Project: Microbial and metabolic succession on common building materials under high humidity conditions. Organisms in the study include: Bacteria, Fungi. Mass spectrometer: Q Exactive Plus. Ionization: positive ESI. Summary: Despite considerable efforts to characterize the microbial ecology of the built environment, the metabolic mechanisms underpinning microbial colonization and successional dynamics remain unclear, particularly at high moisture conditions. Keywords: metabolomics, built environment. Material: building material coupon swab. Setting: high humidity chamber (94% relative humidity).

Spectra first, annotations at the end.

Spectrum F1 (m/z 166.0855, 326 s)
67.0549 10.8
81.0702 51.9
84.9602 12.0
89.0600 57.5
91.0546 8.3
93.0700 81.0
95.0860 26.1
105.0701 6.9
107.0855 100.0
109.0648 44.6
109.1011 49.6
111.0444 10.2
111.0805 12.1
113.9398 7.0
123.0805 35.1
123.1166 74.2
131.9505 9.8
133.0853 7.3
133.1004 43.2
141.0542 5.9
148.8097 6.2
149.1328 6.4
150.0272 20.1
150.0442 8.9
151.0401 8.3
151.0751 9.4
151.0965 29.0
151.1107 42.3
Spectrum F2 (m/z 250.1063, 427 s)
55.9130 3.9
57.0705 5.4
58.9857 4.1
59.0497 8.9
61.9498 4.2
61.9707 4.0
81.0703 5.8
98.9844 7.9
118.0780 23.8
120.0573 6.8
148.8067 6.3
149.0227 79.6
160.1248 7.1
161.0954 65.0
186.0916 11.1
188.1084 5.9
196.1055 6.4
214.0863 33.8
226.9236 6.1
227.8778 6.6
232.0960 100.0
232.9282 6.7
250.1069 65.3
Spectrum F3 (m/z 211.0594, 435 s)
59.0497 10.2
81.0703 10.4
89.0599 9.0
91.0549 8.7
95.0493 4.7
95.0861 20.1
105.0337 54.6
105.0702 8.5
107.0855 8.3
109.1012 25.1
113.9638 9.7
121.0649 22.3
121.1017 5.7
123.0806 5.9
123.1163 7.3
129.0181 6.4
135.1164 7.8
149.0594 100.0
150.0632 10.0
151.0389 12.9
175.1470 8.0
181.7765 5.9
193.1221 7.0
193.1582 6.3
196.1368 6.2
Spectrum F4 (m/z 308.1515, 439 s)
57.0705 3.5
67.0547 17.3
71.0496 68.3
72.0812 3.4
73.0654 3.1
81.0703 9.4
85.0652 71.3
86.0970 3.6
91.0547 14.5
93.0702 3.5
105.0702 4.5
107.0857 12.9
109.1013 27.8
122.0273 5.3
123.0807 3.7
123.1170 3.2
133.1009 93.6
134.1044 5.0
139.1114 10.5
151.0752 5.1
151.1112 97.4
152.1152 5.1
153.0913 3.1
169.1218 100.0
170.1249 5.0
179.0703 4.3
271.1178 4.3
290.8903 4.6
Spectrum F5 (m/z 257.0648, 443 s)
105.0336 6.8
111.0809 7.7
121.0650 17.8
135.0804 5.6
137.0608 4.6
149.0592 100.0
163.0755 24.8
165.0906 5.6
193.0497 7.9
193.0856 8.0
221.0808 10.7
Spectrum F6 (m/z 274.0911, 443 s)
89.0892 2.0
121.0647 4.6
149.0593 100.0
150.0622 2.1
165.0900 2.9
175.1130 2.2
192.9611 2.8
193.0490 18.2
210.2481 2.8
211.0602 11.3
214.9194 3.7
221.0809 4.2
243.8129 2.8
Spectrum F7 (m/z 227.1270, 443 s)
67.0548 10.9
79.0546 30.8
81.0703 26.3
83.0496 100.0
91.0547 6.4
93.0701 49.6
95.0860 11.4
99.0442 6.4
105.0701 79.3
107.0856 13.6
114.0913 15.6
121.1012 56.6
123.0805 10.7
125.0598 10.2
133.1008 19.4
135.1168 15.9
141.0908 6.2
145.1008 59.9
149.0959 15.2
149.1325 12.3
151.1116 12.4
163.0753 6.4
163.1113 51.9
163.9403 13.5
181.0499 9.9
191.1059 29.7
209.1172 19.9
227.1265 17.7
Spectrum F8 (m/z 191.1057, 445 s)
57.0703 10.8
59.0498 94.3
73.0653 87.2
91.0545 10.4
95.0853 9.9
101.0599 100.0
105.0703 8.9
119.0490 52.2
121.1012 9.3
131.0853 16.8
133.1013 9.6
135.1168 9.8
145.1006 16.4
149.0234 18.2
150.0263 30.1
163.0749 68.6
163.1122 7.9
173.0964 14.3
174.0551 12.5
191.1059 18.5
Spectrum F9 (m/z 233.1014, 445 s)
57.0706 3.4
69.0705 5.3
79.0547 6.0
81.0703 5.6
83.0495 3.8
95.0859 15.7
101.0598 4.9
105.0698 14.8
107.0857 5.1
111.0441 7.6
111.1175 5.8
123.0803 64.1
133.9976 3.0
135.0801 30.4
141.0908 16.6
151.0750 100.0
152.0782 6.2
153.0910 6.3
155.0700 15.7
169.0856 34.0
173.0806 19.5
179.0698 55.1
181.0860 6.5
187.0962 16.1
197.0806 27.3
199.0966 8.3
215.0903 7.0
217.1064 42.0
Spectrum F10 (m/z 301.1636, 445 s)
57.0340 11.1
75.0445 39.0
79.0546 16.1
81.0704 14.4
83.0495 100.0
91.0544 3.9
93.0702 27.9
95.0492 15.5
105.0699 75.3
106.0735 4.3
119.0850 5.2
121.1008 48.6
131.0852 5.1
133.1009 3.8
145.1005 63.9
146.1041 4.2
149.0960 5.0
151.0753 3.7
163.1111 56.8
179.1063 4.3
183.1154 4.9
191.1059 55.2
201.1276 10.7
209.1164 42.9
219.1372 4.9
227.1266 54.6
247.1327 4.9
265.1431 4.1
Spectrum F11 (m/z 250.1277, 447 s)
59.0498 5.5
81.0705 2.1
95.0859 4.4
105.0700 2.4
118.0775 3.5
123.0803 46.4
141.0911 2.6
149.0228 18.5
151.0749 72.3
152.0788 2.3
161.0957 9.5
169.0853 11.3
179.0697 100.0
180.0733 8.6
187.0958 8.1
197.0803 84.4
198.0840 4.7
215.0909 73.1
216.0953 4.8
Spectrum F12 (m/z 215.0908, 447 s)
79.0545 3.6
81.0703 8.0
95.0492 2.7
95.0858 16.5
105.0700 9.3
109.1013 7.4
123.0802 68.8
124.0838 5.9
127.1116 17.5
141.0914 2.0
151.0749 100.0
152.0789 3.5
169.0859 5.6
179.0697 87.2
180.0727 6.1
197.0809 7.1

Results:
F1 (166.0855): Ion formula C9H12NO2+; adduct and structure open.
Assigned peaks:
  m/z 67.0549 C5H7+
  m/z 81.0702 C6H9+
  m/z 91.0546 C7H7+
  m/z 93.0700 C7H9+
  m/z 95.0860 C7H11+
  m/z 105.0701 C8H9+
  m/z 107.0855 C8H11+
  m/z 109.0648 C7H9O+
  m/z 111.0444 C6H7O2+
  m/z 111.0805 C7H11O+
  m/z 123.0805 C8H11O+
F2 (250.1063): Ion formula probably C13H16NO4+.
Assigned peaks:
  m/z 57.0705 C4H9+
  m/z 59.0497 C3H7O+
  m/z 81.0703 C6H9+
  m/z 118.0780 C9H10+•
  m/z 149.0227 C8H5O3+
  m/z 161.0954 C11H13O+
  m/z 186.0916 C12H12NO+
  m/z 214.0863 C13H12NO2+
  m/z 232.0960 C13H14NO3+
  m/z 250.1069 C13H16NO4+ (precursor)
F3 (211.0594): Ion C10H11O5+, likely [M+H]+ of C10H10O5; structure open.
Assigned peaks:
  m/z 59.0497 C3H7O+
  m/z 81.0703 C6H9+
  m/z 91.0549 C7H7+
  m/z 95.0493 C6H7O+
  m/z 95.0861 C7H11+
  m/z 105.0337 C7H5O+
  m/z 105.0702 C8H9+
  m/z 121.0649 C8H9O+
  m/z 123.0806 C8H11O+
  m/z 129.0181 C5H5O4+
  m/z 149.0594 C9H9O2+
  m/z 151.0389 C8H7O3+
F4 (308.1515): Ion formula C13H26NO5S+; adduct and structure open.
Assigned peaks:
  m/z 67.0547 C5H7+
  m/z 71.0496 C4H7O+
  m/z 81.0703 C6H9+
  m/z 85.0652 C5H9O+
  m/z 91.0547 C7H7+
  m/z 105.0702 C8H9+
  m/z 107.0857 C8H11+
  m/z 109.1013 C8H13+
  m/z 122.0273 C3H8NO2S+
  m/z 133.1009 C10H13+
  m/z 139.1114 C9H15O+
  m/z 151.0752 C9H11O2+
  m/z 151.1112 C10H15O+
  m/z 169.1218 C10H17O2+
  m/z 179.0703 C10H11O3+
F5 (257.0648): Ion formula probably C11H13O7+.
Assigned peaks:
  m/z 105.0336 C7H5O+
  m/z 111.0809 C7H11O+
  m/z 121.0650 C8H9O+
  m/z 135.0804 C9H11O+
  m/z 149.0592 C9H9O2+
  m/z 193.0497 C10H9O4+
F6 (274.0911): Ion C11H16NO7+, likely [M+NH4]+ of C11H12O7; structure open.
Assigned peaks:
  m/z 121.0647 C8H9O+
  m/z 149.0593 C9H9O2+
  m/z 193.0490 C10H9O4+
  m/z 211.0602 C10H11O5+
F7 (227.1270): Ion formula C12H19O4+; adduct and structure open. May be an in-source fragment of F10.
Assigned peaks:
  m/z 67.0548 C5H7+
  m/z 79.0546 C6H7+
  m/z 81.0703 C6H9+
  m/z 83.0496 C5H7O+
  m/z 91.0547 C7H7+
  m/z 93.0701 C7H9+
  m/z 95.0860 C7H11+
  m/z 99.0442 C5H7O2+
  m/z 105.0701 C8H9+
  m/z 107.0856 C8H11+
  m/z 121.1012 C9H13+
  m/z 123.0805 C8H11O+
  m/z 125.0598 C7H9O2+
  m/z 133.1008 C10H13+
  m/z 135.1168 C10H15+
  m/z 141.0908 C8H13O2+
  m/z 145.1008 C11H13+
  m/z 149.0959 C10H13O+
  m/z 149.1325 C11H17+
  m/z 151.1116 C10H15O+
  m/z 163.0753 C10H11O2+
  m/z 163.1113 C11H15O+
  m/z 191.1059 C12H15O2+
  m/z 209.1172 C12H17O3+
  m/z 227.1265 C12H19O4+ (precursor)
F8 (191.1057): Ion formula C12H15O2+; adduct and structure open.
Assigned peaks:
  m/z 57.0703 C4H9+
  m/z 59.0498 C3H7O+
  m/z 73.0653 C4H9O+
  m/z 91.0545 C7H7+
  m/z 95.0853 C7H11+
  m/z 101.0599 C5H9O2+
  m/z 105.0703 C8H9+
  m/z 119.0490 C8H7O+
  m/z 121.1012 C9H13+
  m/z 131.0853 C10H11+
  m/z 133.1013 C10H13+
  m/z 135.1168 C10H15+
  m/z 145.1006 C11H13+
  m/z 163.0749 C10H11O2+
  m/z 163.1122 C11H15O+
  m/z 173.0964 C12H13O+
  m/z 191.1059 C12H15O2+ (precursor)
F9 (233.1014): Ion C10H17O6+, likely [M+H]+ of C10H16O6; structure open.
Assigned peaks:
  m/z 69.0705 C5H9+
  m/z 79.0547 C6H7+
  m/z 81.0703 C6H9+
  m/z 95.0859 C7H11+
  m/z 101.0598 C5H9O2+
  m/z 105.0698 C8H9+
  m/z 107.0857 C8H11+
  m/z 111.0441 C6H7O2+
  m/z 111.1175 C8H15+
  m/z 123.0803 C8H11O+
  m/z 135.0801 C9H11O+
  m/z 141.0908 C8H13O2+
  m/z 151.0750 C9H11O2+
  m/z 153.0910 C9H13O2+
  m/z 155.0700 C8H11O3+
  m/z 169.0856 C9H13O3+
  m/z 173.0806 C8H13O4+
  m/z 179.0698 C10H11O3+
  m/z 187.0962 C9H15O4+
  m/z 197.0806 C10H13O4+
  m/z 215.0903 C10H15O5+
F10 (301.1636): Ion formula C15H25O6+; adduct and structure open.
Assigned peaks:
  m/z 57.0340 C3H5O+
  m/z 75.0445 C3H7O2+
  m/z 79.0546 C6H7+
  m/z 81.0704 C6H9+
  m/z 83.0495 C5H7O+
  m/z 93.0702 C7H9+
  m/z 95.0492 C6H7O+
  m/z 105.0699 C8H9+
  m/z 119.0850 C9H11+
  m/z 121.1008 C9H13+
  m/z 131.0852 C10H11+
  m/z 145.1005 C11H13+
  m/z 149.0960 C10H13O+
  m/z 163.1111 C11H15O+
  m/z 179.1063 C11H15O2+
  m/z 191.1059 C12H15O2+
  m/z 201.1276 C14H17O+
  m/z 209.1164 C12H17O3+
  m/z 219.1372 C14H19O2+
  m/z 227.1266 C12H19O4+
  m/z 247.1327 C15H19O3+
  m/z 265.1431 C15H21O4+
F11 (250.1277): Ion C10H20NO6+, likely [M+NH4]+ of C10H16O6; structure open.
Assigned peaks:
  m/z 59.0498 C3H7O+
  m/z 95.0859 C7H11+
  m/z 123.0803 C8H11O+
  m/z 151.0749 C9H11O2+
  m/z 169.0853 C9H13O3+
  m/z 179.0697 C10H11O3+
  m/z 187.0958 C9H15O4+
  m/z 197.0803 C10H13O4+
  m/z 215.0909 C10H15O5+
F12 (215.0908): Ion formula C10H15O5+; adduct and structure open.
Assigned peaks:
  m/z 81.0703 C6H9+
  m/z 95.0858 C7H11+
  m/z 105.0700 C8H9+
  m/z 109.1013 C8H13+
  m/z 123.0802 C8H11O+
  m/z 127.1116 C8H15O+
  m/z 151.0749 C9H11O2+
  m/z 169.0859 C9H13O3+
  m/z 179.0697 C10H11O3+
  m/z 197.0809 C10H13O4+
